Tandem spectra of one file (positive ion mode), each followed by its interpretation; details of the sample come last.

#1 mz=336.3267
strong (>30%): 69.071 [C5H9+] 81.070 [C6H9+] 83.086 [C6H11+] 95.086 [C7H11+] 97.102 [C7H13+] 109.102 [C8H13+] 121.101 301.289 [C22H37+ (loss of H2O + NH3)] 319.299 [C22H39O+ (loss of NH3)] 336.326 [C22H42NO+ precursor]
medium (5-30%): 55.055 [C4H7+] 57.071 [C4H9+] 67.055 [C5H7+] 71.086 [C5H11+] 93.070 [C7H9+] 97.065 [C6H9O+] 100.076 [C5H10NO+] 107.086 [C8H11+] 111.081 [C7H11O+] 111.117 [C8H15+] 114.092 [C6H12NO+] 119.086 [C9H11+] 123.117 [C9H15+] 128.107 [C7H14NO+] 133.101 [C10H13+] 135.117 [C10H15+] 137.133 [C10H17+] 147.117 [C11H15+] 149.133 [C11H17+] 151.148 [C11H19+] 161.133 [C12H17+] 163.148 [C12H19+] 175.148 [C13H19+] 189.164 305.247 320.303
Call: Likely formula C22H41NO ([M+H]+, ion C22H42NO+). Confidence 0.93. Observed at 11.7 min.

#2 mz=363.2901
strong (>30%): 151.097 331.263 [C22H35O2+ (loss of CH4O)]
medium (5-30%): 57.071 [C4H9+] 71.086 [C5H11+] 81.070 [C6H9+] 89.060 95.086 [C7H11+] 109.102 [C8H13+] 133.086 135.117 [C10H15+] 191.143 [C13H19O+] 303.268 [C21H35O+ (loss of C2H4O2)] 304.272 332.266 363.289 [C23H39O3+ precursor]
weak (<5%): 67.055 69.071 83.086 85.102 107.086 [C8H11+] 119.086 121.101 123.081 123.117 [C9H15+] 133.101 [C10H13+] 149.133 161.132 163.148 175.148 [C13H19+]
Call: The ion is C23H39O3+. Confidence 0.94. Observed at 11.7 min.

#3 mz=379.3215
strong (>30%): 67.055 [C5H7+] 69.071 [C5H9+] 81.070 [C6H9+] 83.086 [C6H11+] 95.086 [C7H11+] 109.102 [C8H13+] 121.101 135.117 [C10H15+] 347.258 347.294 [C23H39O2+ (loss of CH4O)] 377.323 379.321 [C24H43O3+ precursor]
medium (5-30%): 55.055 [C4H7+] 57.071 [C4H9+] 89.060 93.070 [C7H9+] 97.065 [C6H9O+] 97.102 [C7H13+] 107.086 [C8H11+] 111.081 [C7H11O+] 111.117 [C8H15+] 119.086 [C9H11+] 123.081 [C8H11O+] 123.117 [C9H15+] 133.101 [C10H13+] 137.133 [C10H17+] 147.117 [C11H15+] 149.133 [C11H17+] 161.132 [C12H17+] 163.148 [C12H19+] 195.123 319.264 [C21H35O2+ (loss of C3H8O)] 329.284 [C23H37O+ (loss of CH6O2)] 348.262 348.298 361.311 [C24H41O2+ (loss of H2O)]
Call: The ion is C24H43O3+. Confidence 0.99. Observed at 11.7 min.

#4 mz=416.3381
strong (>30%): 119.086 [C9H11+] 317.248 [C21H33O2+ (loss of C2H13NO3)] 335.258 [C21H35O3+ (loss of C2H11NO2)] 353.269 [C21H37O4+ (loss of C2H9NO)]
medium (5-30%): 57.071 [C4H9+] 67.055 [C5H7+] 69.071 [C5H9+] 81.071 [C6H9+] 83.086 [C6H11+] 84.045 93.070 [C7H9+] 95.086 [C7H11+] 97.102 [C7H13+] 107.086 [C8H11+] 109.102 [C8H13+] 111.044 [C6H7O2+] 116.071 121.102 123.117 [C9H15+] 133.101 [C10H13+] 135.117 [C10H15+] 137.046 144.066 147.117 [C11H15+] 149.133 [C11H17+] 158.081 [C7H12NO3+] 163.148 [C12H19+] 176.092 [C7H14NO4+] 279.268 [C19H35O+] 289.253 [C20H33O+] 307.263 [C20H35O2+] 318.251 336.261 354.272 367.285 [C22H39O4+ (loss of CH7NO)] 376.319
Call: Likely formula C23H42O5 ([M+NH4]+, ion C23H46NO5+). Confidence 0.96. Observed at 11.7 min.

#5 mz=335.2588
strong (>30%): 81.071 [C6H9+] 95.086 [C7H11+] 109.102 [C8H13+] 111.044 [C6H7O2+] 121.101 335.258 [C21H35O3+ precursor]
medium (5-30%): 55.055 [C4H7+] 57.071 [C4H9+] 67.055 [C5H7+] 69.071 [C5H9+] 71.086 [C5H11+] 79.055 [C6H7+] 83.050 [C5H7O+] 83.086 [C6H11+] 93.070 [C7H9+] 97.065 [C6H9O+] 97.102 [C7H13+] 107.086 [C8H11+] 119.086 [C9H11+] 123.081 [C8H11O+] 123.117 [C9H15+] 125.060 [C7H9O2+] 133.101 [C10H13+] 135.117 [C10H15+] 137.133 [C10H17+] 139.075 [C8H11O2+] 147.117 [C11H15+] 149.133 [C11H17+] 161.133 [C12H17+] 163.148 [C12H19+] 175.148 [C13H19+] 301.289 307.263 [C20H35O2+ (loss of CO)] 317.248 [C21H33O2+ (loss of H2O)] 319.300 333.279
Call: The ion is C21H35O3+. May be an in-source fragment. Confidence 0.96. May be an in-source fragment of scan 4. Observed at 11.8 min.

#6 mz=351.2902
strong (>30%): 55.055 [C4H7+] 67.055 [C5H7+] 69.071 [C5H9+] 81.071 [C6H9+] 83.086 [C6H11+] 95.086 [C7H11+] 97.102 [C7H13+] 109.102 [C8H13+] 111.117 [C8H15+] 121.101 123.117 [C9H15+] 135.117 [C10H15+] 291.268 319.263 [C21H35O2+ (loss of CH4O)]
medium (5-30%): 57.071 [C4H9+] 71.086 [C5H11+] 93.070 [C7H9+] 97.065 [C6H9O+] 107.086 [C8H11+] 111.081 [C7H11O+] 119.086 [C9H11+] 125.096 [C8H13O+] 133.101 [C10H13+] 137.133 [C10H17+] 147.117 [C11H15+] 149.133 [C11H17+] 161.133 [C12H17+] 163.148 [C12H19+] 175.148 [C13H19+] 177.164 189.164 [C14H21+] 203.179 273.258 320.267 349.274 351.291 [C22H39O3+ precursor]
Call: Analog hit: FA 18:1;O methyl ester | [M+H-H2O]+ | delta +56.0262 | +C3H4O. (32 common, 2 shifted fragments) Ion formula C22H39O3+. Treat the relationship as a lead only. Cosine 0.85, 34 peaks. Observed at 11.8 min.

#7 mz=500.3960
strong (>30%): 170.118 [C9H16NO2+] 482.384 [C28H52NO5+ (loss of H2O)]
medium (5-30%): 57.071 [C4H9+] 69.071 [C5H9+] 71.086 [C5H11+] 81.070 [C6H9+] 83.086 [C6H11+] 93.070 [C7H9+] 95.086 [C7H11+] 97.102 [C7H13+] 107.086 [C8H11+] 109.102 [C8H13+] 121.102 123.081 [C8H11O+] 123.117 [C9H15+] 125.096 [C8H13O+] 135.080 [C9H11O+] 142.123 [C8H16NO+] 152.107 [C9H14NO+] 153.091 [C9H13O2+] 171.102 [C9H15O3+] 171.122 227.128 [C12H19O4+] 244.154 [C12H22NO4+] 313.274 [C19H37O3+] 483.388 498.489
weak (<5%): 79.055 [C6H7+] 97.065 [C6H9O+] 119.086 [C9H11+] 124.112 [C8H14N+] 135.117 [C10H15+] 137.060 [C8H9O2+] 137.133 [C10H17+] 255.232 [C16H31O2+] 314.277
Call: Likely formula C28H53NO6 ([M+H]+, ion C28H54NO6+). Likely class: Glycerolipids. Confidence 0.98. Observed at 11.8 min.

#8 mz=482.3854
strong (>30%): 170.118 [C9H16NO2+] 482.385 [C28H52NO5+ precursor]
medium (5-30%): 57.071 [C4H9+] 67.055 [C5H7+] 71.086 [C5H11+] 81.071 [C6H9+] 83.086 [C6H11+] 89.060 93.070 [C7H9+] 95.086 [C7H11+] 97.102 [C7H13+] 107.086 [C8H11+] 109.102 [C8H13+] 124.112 [C8H14N+] 125.096 [C8H13O+] 133.086 135.081 [C9H11O+] 142.123 [C8H16NO+] 152.107 [C9H14NO+] 153.091 [C9H13O2+] 171.121 188.128 [C9H18NO3+] 283.175
weak (<5%): 55.055 69.071 [C5H9+] 79.055 [C6H7+] 85.102 [C6H13+] 87.045 121.101 123.081 123.117 133.101 177.112
Call: The ion is C28H52NO5+. Another ion of the same compound would help confirm this. Confidence 0.98. Observed at 11.8 min.

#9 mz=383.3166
strong (>30%): 69.071 [C5H9+] 83.086 [C6H11+] 95.086 [C7H11+] 97.102 [C7H13+] 319.263
medium (5-30%): 55.055 [C4H7+] 57.071 [C4H9+] 67.055 [C5H7+] 71.086 [C5H11+] 81.071 [C6H9+] 93.070 [C7H9+] 107.086 [C8H11+] 109.102 [C8H13+] 111.081 [C7H11O+] 111.117 [C8H15+] 119.086 [C9H11+] 121.101 123.117 [C9H15+] 125.096 [C8H13O+] 133.101 [C10H13+] 135.117 [C10H15+] 137.133 [C10H17+] 147.117 [C11H15+] 149.133 [C11H17+] 161.132 [C12H17+] 163.148 [C12H19+] 175.148 [C13H19+] 177.164 189.164 [C14H21+] 291.268 301.252 320.266 333.279 [C22H37O2+ (loss of CH6O2)] 338.342 351.290 [C22H39O3+ (loss of CH4O)] 359.028
Call: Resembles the [M+H-H2O]+ spectrum of FA 18:1;O methyl ester (m/z 295.2632); the precursor differs by +C4H8O2. 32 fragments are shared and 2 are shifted. Ion formula C23H43O4+. The link is tentative. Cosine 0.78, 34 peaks. Observed at 11.8 min.

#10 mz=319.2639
strong (>30%): 319.263 [C21H35O2+ precursor]
medium (5-30%): 55.055 [C4H7+] 67.055 [C5H7+] 69.071 [C5H9+] 79.055 [C6H7+] 81.071 [C6H9+] 83.086 [C6H11+] 93.070 [C7H9+] 95.086 [C7H11+] 97.065 [C6H9O+] 101.060 [C5H9O2+] 107.086 [C8H11+] 109.102 [C8H13+] 119.086 [C9H11+] 121.101 123.081 [C8H11O+] 123.117 [C9H15+] 133.101 [C10H13+] 135.117 [C10H15+] 137.096 [C9H13O+] 137.133 [C10H17+] 147.117 [C11H15+] 149.133 [C11H17+] 161.133 [C12H17+] 163.148 [C12H19+] 273.258 [C20H33+ (loss of CH2O2)] 291.268 [C20H35O+ (loss of CO)] 301.252 [C21H33O+ (loss of H2O)]
weak (<5%): 57.071 [C4H9+] 97.102 [C7H13+] 105.070 [C8H9+] 109.065 [C7H9O+] 111.081 [C7H11O+] 151.112 [C10H15O+] 175.148 [C13H19+] 177.164 [C13H21+]
Call: The ion is C21H35O2+. Confidence 1.00. Observed at 11.8 min.

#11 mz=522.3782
strong (>30%): 522.378 [C28H53NNaO6+ precursor]
medium (5-30%): 95.086 [C7H11+] 109.102 [C8H13+] 210.110 [C9H17NNaO3+]
weak (<5%): 55.055 [C4H7+] 57.071 [C4H9+] 58.041 67.055 [C5H7+] 69.071 [C5H9+] 71.086 [C5H11+] 81.071 [C6H9+] 83.086 [C6H11+] 85.102 [C6H13+] 89.060 93.070 [C7H9+] 97.065 [C6H9O+] 97.102 [C7H13+] 101.060 [C5H9O2+] 107.086 [C8H11+] 111.117 [C8H15+] 121.101 123.081 [C8H11O+] 123.117 [C9H15+] 133.101 [C10H13+] 135.117 [C10H15+] 137.096 [C9H13O+] 137.133 [C10H17+] 147.117 [C11H15+] 149.096 [C10H13O+] 149.133 [C11H17+] 151.112 [C10H15O+] 161.133 [C12H17+] 163.112 [C11H15O+] 185.118 [C10H17O3+] 187.097 [C9H15O4+] 281.248 [C18H33O2+]
Call: Likely formula C28H53NO6 ([M+Na]+, ion C28H53NNaO6+). Likely class: Glycerolipids. Another ion of the same compound would help confirm this. Confidence 0.93. Observed at 11.8 min.

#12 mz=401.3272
strong (>30%): 81.070 [C6H9+] 95.086 [C7H11+] 109.102 [C8H13+] 121.101 135.117 [C10H15+] 319.263 [C21H35O2+ (loss of C2H10O3)]
medium (5-30%): 55.055 [C4H7+] 57.071 [C4H9+] 67.055 [C5H7+] 69.071 [C5H9+] 71.086 [C5H11+] 83.086 [C6H11+] 93.070 [C7H9+] 97.102 [C7H13+] 105.070 [C8H9+] 107.086 [C8H11+] 111.117 [C8H15+] 119.086 [C9H11+] 123.081 [C8H11O+] 123.117 [C9H15+] 125.096 [C8H13O+] 133.102 [C10H13+] 137.096 [C9H13O+] 137.133 [C10H17+] 139.076 [C8H11O2+] 147.117 [C11H15+] 149.133 [C11H17+] 161.133 [C12H17+] 163.148 [C12H19+] 189.164 [C14H21+] 273.258 [C20H33+] 291.268 [C20H35O+] 301.252 [C21H33O+] 320.267 333.279 [C22H37O2+ (loss of CH8O3)] 351.290 [C22H39O3+ (loss of CH6O2)]
Call: Likely formula C23H44O5 ([M+H]+, ion C23H45O5+). Confidence 0.99. Observed at 11.8 min.

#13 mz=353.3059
strong (>30%): 69.071 [C5H9+] 81.070 [C6H9+] 83.086 [C6H11+] 95.086 [C7H11+] 97.102 [C7H13+] 109.102 [C8H13+] 123.117 [C9H15+] 285.010
medium (5-30%): 55.055 [C4H7+] 57.071 [C4H9+] 67.055 [C5H7+] 71.086 [C5H11+] 73.047 85.065 [C5H9O+] 91.058 93.070 [C7H9+] 107.086 [C8H11+] 111.117 [C8H15+] 121.101 123.081 125.096 [C8H13O+] 127.112 [C8H15O+] 133.101 [C10H13+] 135.117 [C10H15+] 137.133 [C10H17+] 147.117 [C11H15+] 149.133 [C11H17+] 151.148 [C11H19+] 161.132 163.148 [C12H19+] 169.122 [C10H17O2+] 191.179 [C14H23+] 319.263 320.267 321.279 335.295 [C22H39O2+ (loss of H2O)]
Call: Level 3: related to FA 18:1, with +C4H6O (+70.0419 Da). (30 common, 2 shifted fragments) That gives C22H40O3 ([M+H]+). The link is tentative. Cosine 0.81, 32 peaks. Observed at 11.8 min.

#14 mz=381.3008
strong (>30%): 69.071 [C5H9+] 81.071 [C6H9+] 83.086 [C6H11+] 95.086 [C7H11+] 109.102 [C8H13+] 381.300 [C23H41O4+ precursor]
medium (5-30%): 55.055 [C4H7+] 57.071 [C4H9+] 67.055 [C5H7+] 71.086 [C5H11+] 79.055 [C6H7+] 93.070 [C7H9+] 97.065 [C6H9O+] 97.102 [C7H13+] 107.086 [C8H11+] 111.117 [C8H15+] 121.101 123.117 [C9H15+] 135.117 [C10H15+] 137.133 [C10H17+] 149.133 [C11H17+] 151.148 [C11H19+] 163.148 [C12H19+] 195.123 247.242 [C18H31+] 265.253 [C18H33O+] 303.211 331.263 [C22H35O2+ (loss of CH6O2)] 349.274 [C22H37O3+ (loss of CH4O)] 359.028 379.283
weak (<5%): 85.102 [C6H13+] 111.081 [C7H11O+] 125.096 [C8H13O+] 133.101 [C10H13+] 209.078
Call: The ion is C23H41O4+. Likely class: Glycerolipids. Confidence 1.00. Observed at 11.9 min.

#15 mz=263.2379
strong (>30%): 263.237 [C18H31O+ precursor]
medium (5-30%): 57.071 [C4H9+] 67.055 [C5H7+] 69.071 [C5H9+] 81.071 [C6H9+] 83.086 [C6H11+] 93.070 [C7H9+] 95.086 [C7H11+] 107.086 [C8H11+] 109.102 [C8H13+] 119.086 [C9H11+] 121.101 123.117 [C9H15+] 133.101 [C10H13+] 135.117 [C10H15+] 137.132 [C10H17+] 147.117 [C11H15+] 149.133 [C11H17+] 161.133 [C12H17+] 163.148 [C12H19+] 175.148 [C13H19+ (loss of C5H12O)] 245.226 [C18H29+ (loss of H2O)]
weak (<5%): 55.055 [C4H7+] 58.066 71.086 [C5H11+] 79.055 [C6H7+] 91.055 [C7H7+] 97.065 [C6H9O+] 97.102 [C7H13+] 105.070 [C8H9+] 123.081 [C8H11O+] 137.096 [C9H13O+] 151.148 [C11H19+] 189.164 [C14H21+ (loss of C4H10O)] 246.230 261.221
Call: The ion is C18H31O+. Likely class: Fatty Acyls. Confidence 1.00. Observed at 12.0 min.

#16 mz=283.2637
strong (>30%): 283.263 [C18H35O2+ precursor]
medium (5-30%): 57.071 [C4H9+] 186.222
weak (<5%): 55.055 [C4H7+] 67.055 [C5H7+] 69.071 [C5H9+] 71.086 [C5H11+] 73.029 [C3H5O2+] 81.070 [C6H9+] 83.086 [C6H11+] 85.102 [C6H13+] 89.060 93.070 [C7H9+] 95.086 [C7H11+] 97.065 [C6H9O+] 97.102 [C7H13+] 99.081 [C6H11O+] 107.086 [C8H11+] 109.102 [C8H13+] 111.081 [C7H11O+] 111.117 [C8H15+] 116.144 121.101 123.081 [C8H11O+] 123.117 [C9H15+] 133.086 135.117 [C10H15+] 149.133 [C11H17+] 159.117 198.222 225.112 281.248
Call: The ion is C18H35O2+. May be an in-source fragment. Confidence 1.00. Observed at 12.0 min.

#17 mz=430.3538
strong (>30%): 95.086 [C7H11+] 331.263 [C22H35O2+ (loss of C2H13NO3)] 349.274 [C22H37O3+ (loss of C2H11NO2)] 367.284 [C22H39O4+ (loss of C2H9NO)]
medium (5-30%): 57.071 [C4H9+] 67.055 [C5H7+] 69.071 [C5H9+] 73.047 81.070 [C6H9+] 83.086 [C6H11+] 91.058 93.070 [C7H9+] 97.065 [C6H9O+] 97.102 [C7H13+] 107.086 [C8H11+] 109.102 [C8H13+] 111.044 [C6H7O2+] 119.086 [C9H11+] 121.101 123.081 [C8H11O+] 123.117 [C9H15+] 133.101 [C10H13+] 135.117 [C10H15+] 137.132 [C10H17+] 149.133 [C11H17+] 161.132 [C12H17+] 167.055 226.951 293.284 [C20H37O+] 303.268 [C21H35O+] 321.278 [C21H37O2+] 350.277 359.028 368.288 371.163 381.300 [C23H41O4+ (loss of CH7NO)]
Call: Likely formula C24H44O5 ([M+NH4]+, ion C24H48NO5+). Confidence 0.96. Observed at 12.0 min.
Possible structures for C24H44O5 [M+NH4]+ (probability): 0.17 CCCCCCCCCCCCCCCCC1(OC)C=CC(CC(=O)OC)OO1; 0.83 other

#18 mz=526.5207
strong (>30%): 270.279 [C17H36NO+] 283.263 [C18H35O2+] 526.520 [C33H68NO3+ precursor]
medium (5-30%): 57.071 [C4H9+] 81.070 [C6H9+] 88.076 89.060 95.086 [C7H11+] 102.092 109.102 [C8H13+] 133.086 271.283 284.266 288.289 [C17H38NO2+] 327.201
weak (<5%): 69.071 [C5H9+] 71.086 [C5H11+] 83.086 [C6H11+] 97.102 107.086 121.101 123.117 177.112 489.319
Call: The ion is C33H68NO3+. Confidence 0.98. Observed at 12.0 min.

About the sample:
Listed for the study as a whole: Synechococcus, environmental samples
MS platform: Q Exactive HF-X
Preparation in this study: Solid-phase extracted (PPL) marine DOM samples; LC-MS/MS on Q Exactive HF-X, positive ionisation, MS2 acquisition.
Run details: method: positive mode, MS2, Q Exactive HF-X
Dataset: DOM Interlab-LCMS 2021 - lab 18
MassIVE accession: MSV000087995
